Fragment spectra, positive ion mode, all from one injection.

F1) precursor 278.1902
strong (>30%): 91.0543 [C7H7+ benzyl/tropylium] 105.0699 [C8H9+] 233.1325 [C18H17+ (loss of C2H7N)] 278.1905 [C20H24N+ (precursor)]
medium (5-30%): 84.0809 [C5H10N+] 117.0699 [C9H9+] 155.0856 [C12H11+] 191.0854 [C15H11+ (loss of C5H13N)] 205.1013 [C16H13+ (piece *C=C1c2ccccc2CCc2ccccc21)] 218.1089 [C17H14+•]
weak (<5%): 58.0656 [C3H8N+ dimethyliminium] 79.0543 93.0699 107.0853 129.0699 [C10H9+] 141.0701 [C11H9+] 178.0776 179.0856 [C14H11+ (loss of C6H13N)] 192.0928 193.1011 [C15H13+ (loss of C5H11N)] 204.0935 207.1169 [C16H15+ (piece *C=C1c2ccccc2CCc2ccccc21)]
ID: [M+H]+, C20H23N, CN(C)CCC=C1c2ccccc2CCc2ccccc21, Amitriptyline [level 2]. Retention 267 s.

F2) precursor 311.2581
strong (>30%): 67.0545 [C5H7+] 81.0700 [C6H9+] 93.0699 [C7H9+] 95.0855 [C7H11+] 257.0443 293.2474 [C19H33O2+ (loss of H2O)]
medium (5-30%): 55.0183 [C3H3O+] 57.0703 [C4H9+] 69.0702 [C5H9+] 79.0544 [C6H7+] 83.0856 [C6H11+] 91.0542 [C7H7+] 107.0855 [C8H11+] 109.1012 [C8H13+] 111.0805 [C7H11O+] 121.1011 133.1010 135.1168 151.1116 [C10H15O+] 155.1429 [C10H19O+] 169.1587 [C11H21O+] 293.2110
ID: Ion formula C19H35O3+; adduct and structure open. (p = 0.99). Retention 269 s.

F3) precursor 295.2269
strong (>30%): 67.0545 [C5H7+] 69.0702 [C5H9+] 79.0544 [C6H7+] 81.0700 [C6H9+] 93.0700 [C7H9+] 95.0855 [C7H11+] 97.1012 [C7H13+] 107.0855 [C8H11+] 109.1011 [C8H13+] 119.0855 [C9H11+] 121.1012 123.0805 [C8H11O+] 135.1165 137.0961 [C9H13O+] 139.1118 151.1118 [C10H15O+] 277.2163 [C18H29O2+ (loss of H2O)] 295.2249 [C18H31O3+ (precursor)]
medium (5-30%): 57.0703 [C4H9+] 71.0857 [C5H11+] 83.0857 [C6H11+] 133.1013
ID: [M+H]+ of FA 18:3;O, C18H30O3; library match, given at the level the spectrum supports. Class: fatty acid. Retention 270 s.

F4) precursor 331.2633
strong (>30%): 57.0703 [C4H9+] 67.0546 [C5H7+] 79.0543 [C6H7+] 81.0701 [C6H9+] 91.0544 [C7H7+] 93.0701 [C7H9+] 95.0491 [C6H7O+] 95.0855 [C7H11+] 99.0442 [C5H7O2+] 105.0698 [C8H9+] 107.0856 [C8H11+] 119.0855 [C9H11+] 121.1012 131.0856 133.1013 135.1169 145.1008 147.1168 171.1162 [C13H15+] 175.1120 [C12H15O+] 313.2525 [C22H33O+ (loss of H2O)] 331.2624 [C22H35O2+ (precursor)]
ID: Ion formula C22H35O2+; adduct and structure open. (p = 1.00). Retention 270 s.

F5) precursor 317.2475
strong (>30%): 81.0701 [C6H9+] 93.0700 [C7H9+] 95.0856 [C7H11+] 175.1118 [C12H15O+] 299.2371 [C21H31O+ (loss of H2O)] 317.2475 [C21H33O2+ (precursor)]
medium (5-30%): 67.0546 [C5H7+] 91.0542 [C7H7+] 105.0700 [C8H9+] 107.0856 [C8H11+] 109.0649 [C7H9O+] 109.1013 [C8H13+] 119.0855 [C9H11+] 121.1012 123.0804 [C8H11O+] 131.0855 133.1012 145.1011 159.1170 [C12H15+] 161.0960 [C11H13O+] 177.1636 [C13H21+] 245.1902 [C17H25O+ (loss of C4H8O)]
ID: Ion formula C21H33O2+; adduct and structure open. (p = 1.00). Retention 271 s.

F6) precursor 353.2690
strong (>30%): 67.0546 [C5H7+] 81.0701 [C6H9+] 93.0698 [C7H9+] 95.0855 [C7H11+] 107.0855 [C8H11+] 109.0648 [C7H9O+] 109.1011 [C8H13+] 119.0855 [C9H11+] 121.1012 123.0803 [C8H11O+] 141.0911 [C8H13O2+] 175.1117 [C12H15O+] 261.2211 [C18H29O+ (loss of C3H8O3)] 317.2471 [C21H33O2+ (loss of 2 H2O)]
medium (5-30%): 57.0340 [C3H5O+] 57.0704 [C4H9+] 69.0703 [C5H9+] 71.0858 [C5H11+] 79.0545 [C6H7+] 133.1012 207.1745 [C14H23O+] 353.2686 [C21H37O4+ (precursor)]
ID: Ion formula C21H37O4+; adduct and structure open. (p = 0.98). Retention 273 s.

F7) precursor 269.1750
strong (>30%): 67.0546 [C5H7+] 81.0700 [C6H9+] 93.0699 [C7H9+] 107.0855 [C8H11+] 149.1325 [C11H17+] 159.1169 [C12H15+] 269.1743 [C15H25O4+ (precursor)]
medium (5-30%): 57.0340 [C3H5O+] 69.0702 [C5H9+] 79.0544 [C6H7+] 83.0857 [C6H11+] 91.0542 [C7H7+] 95.0855 [C7H11+] 97.0648 [C6H9O+] 111.0804 [C7H11O+] 117.0699 [C9H9+] 121.1012 131.0856 133.1012 135.1168 177.1274 [C12H17O+ (loss of C3H8O3)] 195.1379 [C12H19O2+ (loss of C3H6O2)]
ID: Ion formula C15H25O4+; adduct and structure open. (p = 1.00). Retention 277 s.

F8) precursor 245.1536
strong (>30%): 185.1324 [C14H17+ (loss of C2H4O2)] 227.1432 [C16H19O+ (loss of H2O)] 245.1540 [C16H21O2+ (precursor)]
medium (5-30%): 79.0544 [C6H7+] 81.0700 [C6H9+] 93.0699 [C7H9+] 105.0699 [C8H9+] 107.0856 [C8H11+] 117.0699 [C9H9+] 119.0856 [C9H11+] 129.0698 [C10H9+] 131.0855 143.0856 [C11H11+] 145.1012 157.1012 [C12H13+ (loss of C4H8O2)] 161.0961 [C11H13O+ (loss of C5H8O)] 167.0854 [C13H11+ (loss of C3H10O2)] 171.1166 [C13H15+ (loss of C3H6O2)] 183.1168 [C14H15+ (loss of C2H6O2)] 185.0964 [C13H13O+ (loss of C3H8O)] 199.1480 [C15H19+ (loss of CH2O2)] 209.1326 [C16H17+ (loss of 2 H2O)]
ID: Ion formula C16H21O2+; adduct and structure open. (p = 1.00). Retention 278 s.

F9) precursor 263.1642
strong (>30%): 81.0701 [C6H9+] 93.0699 [C7H9+] 135.0804 [C9H11O+] 199.1480 [C15H19+ (loss of CH2O2 + H2O)] 245.1537 [C16H21O2+ (loss of H2O)] 263.1641 [C16H23O3+ (precursor)]
medium (5-30%): 79.0544 [C6H7+] 83.0857 [C6H11+] 91.0542 [C7H7+] 95.0855 [C7H11+] 105.0699 [C8H9+] 107.0855 [C8H11+] 119.0855 [C9H11+] 121.0648 [C8H9O+] 121.1012 131.0855 143.0856 [C11H11+] 149.0963 [C10H13O+] 157.1012 [C12H13+] 185.1325 [C14H17+ (loss of C2H6O3)] 217.1588 [C15H21O+ (loss of CH2O2)] 227.1430 [C16H19O+ (loss of 2 H2O)]
ID: Ion formula C16H23O3+; adduct and structure open. (p = 1.00). Retention 278 s.

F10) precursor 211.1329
strong (>30%): 81.0336 [C5H5O+] 83.0493 [C5H7O+] 83.0856 [C6H11+] 95.0491 [C6H7O+] 193.1222 [C12H17O2+ (loss of H2O)]
medium (5-30%): 55.0547 [C4H7+] 67.0546 [C5H7+] 79.0544 [C6H7+] 81.0700 [C6H9+] 91.0542 [C7H7+] 93.0699 [C7H9+] 97.1012 [C7H13+] 105.0699 [C8H9+] 111.0804 [C7H11O+] 119.0855 [C9H11+ (loss of C3H8O3)] 129.0698 [C10H9+ (loss of C2H10O3)] 131.0855 133.1011 147.1167 157.1012 [C12H13+ (loss of 3 H2O)] 175.1117 [C12H15O+ (loss of 2 H2O)] 211.1321 [C12H19O3+ (precursor)]
ID: Ion formula C12H19O3+; adduct and structure open. (p = 1.00). Retention 280 s.

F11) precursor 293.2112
strong (>30%): 95.0491 [C6H7O+] 151.1117 [C10H15O+] 293.2110 [C18H29O3+ (precursor)]
medium (5-30%): 55.0547 [C4H7+] 67.0546 [C5H7+] 71.0858 [C5H11+] 79.0544 [C6H7+] 81.0700 [C6H9+] 83.0856 [C6H11+] 93.0699 [C7H9+] 95.0855 [C7H11+] 99.0804 [C6H11O+] 107.0855 [C8H11+] 109.1012 [C8H13+] 119.0855 [C9H11+] 145.1012 149.0961 [C10H13O+] 163.1117 [C11H15O+] 165.1274 [C11H17O+] 177.1273 [C12H17O+] 223.1329 [C13H19O3+ (loss of C5H10)] 275.2006 [C18H27O2+ (loss of H2O)]
ID: Ion formula C18H29O3+; adduct and structure open. (p = 1.00). Retention 281 s.

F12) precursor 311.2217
strong (>30%): 67.0546 [C5H7+] 71.0858 [C5H11+] 99.0804 [C6H11O+] 109.1012 [C8H13+] 139.1116 [C9H15O+] 163.1117 [C11H15O+] 293.2110 [C18H29O3+ (loss of H2O)]
medium (5-30%): 55.0547 [C4H7+] 79.0544 [C6H7+] 81.0700 [C6H9+] 83.0856 [C6H11+] 93.0698 [C7H9+] 95.0491 [C6H7O+] 95.0855 [C7H11+] 97.1012 [C7H13+] 107.0855 [C8H11+] 125.0960 [C8H13O+] 151.1117 [C10H15O+] 177.1273 [C12H17O+] 195.1378 [C12H19O2+] 275.2005 [C18H27O2+ (loss of 2 H2O)] 311.2214 [C18H31O4+ (precursor)]
ID: Ion formula C18H31O4+; adduct and structure open. (p = 1.00). Retention 281 s.

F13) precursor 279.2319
strong (>30%): 67.0546 [C5H7+] 71.0858 [C5H11+] 81.0700 [C6H9+] 95.0855 [C7H11+] 109.1012 [C8H13+] 279.2318 [C18H31O2+ (precursor)]
medium (5-30%): 69.0702 [C5H9+] 79.0544 [C6H7+] 83.0856 [C6H11+] 93.0699 [C7H9+] 99.0804 [C6H11O+] 107.0855 [C8H11+] 121.1011 123.1167 [C9H15+] 135.1167 137.1324 [C10H17+] 147.1168 149.1325 [C11H17+] 163.1480 [C12H19+] 165.1273 [C11H17O+] 173.1324 261.2213 [C18H29O+ (loss of H2O)]
ID: Ion formula C18H31O2+; adduct and structure open. (p = 1.00). Retention 284 s.

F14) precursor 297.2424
strong (>30%): 71.0858 [C5H11+] 81.0701 [C6H9+] 95.0855 [C7H11+] 97.1012 [C7H13+] 99.0804 [C6H11O+] 125.0961 [C8H13O+] 147.1169 279.2318 [C18H31O2+ (loss of H2O)]
medium (5-30%): 55.0547 [C4H7+] 67.0546 [C5H7+] 69.0702 [C5H9+] 83.0856 [C6H11+] 93.0699 [C7H9+] 107.0855 [C8H11+] 109.1012 [C8H13+] 121.1012 123.1168 [C9H15+] 135.1167 163.1481 [C12H19+] 165.1275 [C11H17O+] 189.1122 261.2213 [C18H29O+ (loss of 2 H2O)]
ID: Ion formula C18H33O3+; adduct and structure open. (p = 1.00). Retention 284 s.

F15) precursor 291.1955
strong (>30%): 111.0804 [C7H11O+] 151.0753 [C9H11O2+] 189.1273 [C13H17O+] 207.1379 [C13H19O2+ (loss of C5H8O)] 233.1535 [C15H21O2+ (loss of C3H6O)] 291.1954 [C18H27O3+ (precursor)]
medium (5-30%): 81.0700 [C6H9+] 83.0856 [C6H11+] 93.0699 [C7H9+] 95.0855 [C7H11+] 105.0699 [C8H9+] 107.0491 [C7H7O+] 107.0855 [C8H11+] 119.0855 [C9H11+] 123.0804 [C8H11O+] 133.1011 135.0804 [C9H11O+] 147.1168 149.0961 [C10H13O+] 191.1430 [C13H19O+] 197.1171 [C11H17O3+ (loss of C7H10)] 273.1848 [C18H25O2+ (loss of H2O)]
ID: Ion formula C18H27O3+; adduct and structure open. (p = 0.99). Retention 286 s.

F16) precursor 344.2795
strong (>30%): 130.1225 [C7H16NO+] 140.1432 [C9H18N+]
medium (5-30%): 56.0499 [C3H6N+] 67.0545 [C5H7+] 81.0700 [C6H9+] 95.0855 [C7H11+] 109.1011 [C8H13+] 128.1432 [C8H18N+] 144.1382 [C8H18NO+] 173.1172 [C9H17O3+] 184.1330 [C10H18NO2+] 216.1594 [C11H22NO3+] 226.1799 [C13H24NO2+] 308.2576 [C19H34NO2+ (loss of 2 H2O)] 326.2689 [C19H36NO3+ (loss of H2O)] 344.2801 [C19H38NO4+ (precursor)]
weak (<5%): 71.0494 116.1069 [C6H14NO+] 155.1065 [C9H15O2+] 166.1225 187.1326 194.1540
ID: Ion formula C19H38NO4+; adduct and structure open. (p = 0.97). Retention 288 s.

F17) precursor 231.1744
strong (>30%): 231.1743 [C16H23O+ (precursor)]
medium (5-30%): 91.0542 [C7H7+] 105.0698 [C8H9+] 119.0855 [C9H11+] 129.0697 [C10H9+] 131.0855 133.1011 143.0854 [C11H11+ (loss of C5H12O)] 145.1011 147.0804 [C10H11O+ (loss of C6H12)] 147.1167 157.1011 [C12H13+ (loss of C4H10O)] 171.1167 [C13H15+ (loss of C3H8O)] 187.1479 [C14H19+ (loss of C2H4O)] 213.1636 [C16H21+ (loss of H2O)]
weak (<5%): 95.0855 [C7H11+] 117.0698 [C9H9+] 161.0960 [C11H13O+ (loss of C5H10)] 175.1116 [C12H15O+ (loss of C4H8)] 185.1321 [C14H17+ (loss of C2H6O)] 189.1636 [C14H21+ (loss of C2H2O)] 203.1794 [C15H23+ (loss of CO)]
ID: Ion formula C16H23O+; adduct and structure open. (p = 1.00). Retention 294 s.

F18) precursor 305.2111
strong (>30%): 67.0545 [C5H7+] 79.0544 [C6H7+] 81.0700 [C6H9+] 93.0698 [C7H9+] 95.0854 [C7H11+] 105.0698 [C8H9+] 119.0854 [C9H11+] 129.0545 [C6H9O3+] 133.1010 147.1166 189.1635 [C14H21+] 213.1636 [C16H21+ (loss of C3H8O3)] 231.1742 [C16H23O+ (loss of C3H6O2)] 305.2106 [C19H29O3+ (precursor)]
medium (5-30%): 57.0340 [C3H5O+] 91.0542 [C7H7+] 107.0854 [C8H11+] 121.1010 131.0854 147.0804 [C10H11O+] 157.1010 [C12H13+] 171.1166 [C13H15+]
ID: Ion formula C19H29O3+; adduct and structure open. (p = 0.99). Retention 294 s.

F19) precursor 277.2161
strong (>30%): 93.0699 [C7H9+] 277.2161 [C18H29O2+ (precursor)]
medium (5-30%): 55.0547 [C4H7+] 67.0546 [C5H7+] 69.0702 [C5H9+] 71.0858 [C5H11+] 79.0544 [C6H7+] 81.0700 [C6H9+] 91.0542 [C7H7+] 95.0855 [C7H11+] 105.0699 [C8H9+] 107.0855 [C8H11+] 109.1012 [C8H13+] 119.0855 [C9H11+] 121.1011 133.1011 135.1167 147.1169 149.1324 [C11H17+] 161.1323 [C12H17+] 163.1116 [C11H15O+] 259.2056 [C18H27O+ (loss of H2O)]
ID: Ion formula C18H29O2+; adduct and structure open. (p = 1.00). Retention 298 s.

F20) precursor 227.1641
strong (>30%): 71.0494 [C4H7O+] 81.0700 [C6H9+]
medium (5-30%): 67.0546 [C5H7+] 79.0544 [C6H7+] 93.0698 [C7H9+] 95.0855 [C7H11+] 107.0854 [C8H11+] 131.0854 133.1010 135.1167 149.1324 [C11H17+ (loss of C2H6O3)] 159.1168 [C12H15+ (loss of CH8O3)]
weak (<5%): 83.0856 85.0649 91.0541 [C7H7+] 97.0648 97.1012 [C7H13+] 111.0805 117.0697 [C9H9+] 121.1012 125.0961 [C8H13O+] 177.1271 [C12H17O+ (loss of CH6O2)]
ID: Ion formula C13H23O3+; adduct and structure open. (p = 1.00). Retention 298 s.

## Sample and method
Source given for the study: environmental samples
Mass spectrometer: Q Exactive
Method: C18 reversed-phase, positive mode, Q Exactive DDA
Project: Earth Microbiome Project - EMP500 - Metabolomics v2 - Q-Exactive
